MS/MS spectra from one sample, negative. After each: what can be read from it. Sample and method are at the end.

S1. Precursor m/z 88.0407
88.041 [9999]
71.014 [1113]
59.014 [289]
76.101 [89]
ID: Ion formula C3H6NO2-; adduct and structure open. (p = 0.96). Observed at 7.8 min. Energy setting: 40.
Peaks:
- 59.014: C2H3O2- (CH3N lost)
- 71.014: C3H3O2- (NH3 lost)
- 88.041: precursor

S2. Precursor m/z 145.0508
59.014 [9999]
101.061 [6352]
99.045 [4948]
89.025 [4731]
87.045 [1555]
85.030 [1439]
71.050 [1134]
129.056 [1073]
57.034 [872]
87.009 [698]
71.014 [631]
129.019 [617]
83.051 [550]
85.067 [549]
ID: Ion formula C6H9O4-; adduct and structure open. (p = 1.00). Observed at 7.8 min. Energy setting: 40.
Peaks:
- 57.034: C3H5O- (C3H4O3 lost)
- 59.014: C2H3O2- (C4H6O2 lost)
- 71.014: C3H3O2- (C3H6O2 lost)
- 71.050: C4H7O- (C2H2O3 lost)
- 83.051: C5H7O- (CH2O3 lost)
- 85.030: C4H5O2- (C2H4O2 lost)
- 87.009: C3H3O3- (C3H6O lost)
- 87.045: C4H7O2- (C2H2O2 lost)
- 89.025: C3H5O3- (C3H4O lost)
- 99.045: C5H7O2- (CH2O2 lost)
- 101.061: C5H9O2- (CO2 lost)
- 129.019: C5H5O4- (CH4 lost)

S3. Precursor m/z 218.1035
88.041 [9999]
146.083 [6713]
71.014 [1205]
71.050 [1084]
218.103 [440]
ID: Level 2: pantothenic acid | C9H17NO5 | [M-H]- | CC(C)(CO)C(O)C(=O)NCCC(=O)O Stereochemistry is not determined. (Organic oxygen compounds / Organooxygen compounds). Observed at 7.8 min. Energy setting: 40.
Peaks:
- 71.014: C3H3O2- (C6H13NO3 lost)
- 71.050: C4H7O- (*C(C)(C)CO)
- 88.041: C3H6NO2- (C6H10O3 lost)
- 146.083: C6H12NO3- (*NC(=O)C(O)C(C)(C)CO)
- 218.103: precursor

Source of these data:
Organism or sample type: Mus musculus
Instrument: Thermo Q Exactive Plus Orbitrap
Genotype: ApoE knockout
Treatment: untreated
Material: bone marrow-derived macrophages
Run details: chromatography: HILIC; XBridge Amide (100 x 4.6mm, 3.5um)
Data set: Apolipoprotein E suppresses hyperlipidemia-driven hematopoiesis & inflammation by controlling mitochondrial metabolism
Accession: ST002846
